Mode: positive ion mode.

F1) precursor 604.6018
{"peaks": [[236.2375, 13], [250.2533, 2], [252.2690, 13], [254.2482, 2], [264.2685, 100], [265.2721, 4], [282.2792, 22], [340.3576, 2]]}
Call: Head-group and chain ions give ceramide: Cer 18:1;O2/22:0, C40H79NO3, [M+H-H2O]+. Retention time: 1463 s.

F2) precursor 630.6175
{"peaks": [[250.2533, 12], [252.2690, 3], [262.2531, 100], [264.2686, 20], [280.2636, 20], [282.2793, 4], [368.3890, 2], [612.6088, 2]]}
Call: The ion is C42H80NO2+. Retention time: 1470 s.

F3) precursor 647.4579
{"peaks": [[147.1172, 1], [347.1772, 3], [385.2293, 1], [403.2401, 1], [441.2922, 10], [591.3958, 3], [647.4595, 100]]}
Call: C42H64O3P+; most likely C42H63O3P as [M+H]+. No structure assigned. Retention time: 1480 s.
Structure candidates for C42H63O3P [M+H]+, most likely first: Irgafos 168, CC(C)(C)c1ccc(OP(Oc2ccc(C(C)(C)C)cc2C(C)(C)C)Oc2ccc(C(C)(C)C)cc2C(C)(C)C)c(C(C)(C)C)c1: 0.42; tris(3,5-ditert-butylphenyl) phosphite, CC(C)(C)c1cc(OP(Oc2cc(C(C)(C)C)cc(C(C)(C)C)c2)Oc2cc(C(C)(C)C)cc(C(C)(C)C)c2)cc(C(C)(C)C)c1: 0.03; none of these: 0.55

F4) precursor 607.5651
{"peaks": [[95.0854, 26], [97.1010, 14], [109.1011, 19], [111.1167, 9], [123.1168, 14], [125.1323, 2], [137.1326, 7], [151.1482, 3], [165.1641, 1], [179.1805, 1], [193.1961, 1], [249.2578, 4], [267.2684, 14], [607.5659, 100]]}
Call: The ion is C39H75O4+. Retention time: 1503 s.

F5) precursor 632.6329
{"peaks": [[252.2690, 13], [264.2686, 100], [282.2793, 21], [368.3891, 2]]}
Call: The ion is C42H82NO2+. Retention time: 1510 s.

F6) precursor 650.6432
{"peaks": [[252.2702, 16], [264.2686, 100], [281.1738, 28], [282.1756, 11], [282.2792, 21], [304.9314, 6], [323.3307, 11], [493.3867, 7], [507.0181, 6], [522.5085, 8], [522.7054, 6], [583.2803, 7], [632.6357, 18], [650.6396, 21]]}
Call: Cer 18:1;O2/24:0, C42H83NO3, [M+H]+; ceramide by its class-specific fragments. Retention time: 1511 s.

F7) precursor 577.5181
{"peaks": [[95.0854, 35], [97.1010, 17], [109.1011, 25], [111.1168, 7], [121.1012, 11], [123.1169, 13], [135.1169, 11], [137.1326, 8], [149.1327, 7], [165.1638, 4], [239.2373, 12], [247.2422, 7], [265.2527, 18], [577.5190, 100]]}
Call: The ion is C37H69O4+. Retention time: 1542 s.

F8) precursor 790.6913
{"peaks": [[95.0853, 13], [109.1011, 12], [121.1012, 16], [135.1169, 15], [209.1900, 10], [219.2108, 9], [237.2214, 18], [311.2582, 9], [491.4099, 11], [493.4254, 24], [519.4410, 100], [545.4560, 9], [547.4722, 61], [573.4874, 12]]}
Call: [M+NH4]+ of TG 46:3, C49H88O6 (rule-based lipid annotation). Retention time: 1557 s.

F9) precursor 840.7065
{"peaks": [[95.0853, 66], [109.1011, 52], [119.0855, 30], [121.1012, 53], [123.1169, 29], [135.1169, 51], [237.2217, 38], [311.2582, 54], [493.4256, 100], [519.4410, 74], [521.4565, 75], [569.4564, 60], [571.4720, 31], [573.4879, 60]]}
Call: triacylglycerol; TG 50:6; C53H90O6; [M+NH4]+. Retention time: 1557 s.

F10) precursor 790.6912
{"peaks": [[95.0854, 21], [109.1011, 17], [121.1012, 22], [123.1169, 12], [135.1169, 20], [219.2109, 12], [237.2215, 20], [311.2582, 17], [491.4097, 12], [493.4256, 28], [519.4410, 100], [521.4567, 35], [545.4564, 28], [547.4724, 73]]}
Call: triacylglycerol; TG 46:3; C49H88O6; [M+NH4]+. Retention time: 1566 s.

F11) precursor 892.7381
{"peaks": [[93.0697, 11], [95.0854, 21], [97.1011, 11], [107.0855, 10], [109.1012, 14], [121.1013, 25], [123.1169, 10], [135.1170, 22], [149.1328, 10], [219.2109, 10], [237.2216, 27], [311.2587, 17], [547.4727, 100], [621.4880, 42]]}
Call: Lipid: TG 54:8 (C57H94O6, [M+NH4]+). Retention time: 1568 s.

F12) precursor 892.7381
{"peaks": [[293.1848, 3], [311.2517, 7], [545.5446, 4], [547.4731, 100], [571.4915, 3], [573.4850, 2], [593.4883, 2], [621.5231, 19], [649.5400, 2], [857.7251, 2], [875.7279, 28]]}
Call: C57H98NO6+; most likely C57H94O6 as [M+NH4]+. No structure assigned. Retention time: 1568 s.

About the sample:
Species: Homo sapiens
MS platform: LTQ Orbitrap Velos
Strain: Huh7 cell line
Time: 24 h post infection
Treatment: Zika virus infection
Material: cultured cells (lipid extract)
Method: positive ion mode lipidomics, LC-MS/MS
Dataset: A global lipid map defines a network essential for Zika virus replication
MassIVE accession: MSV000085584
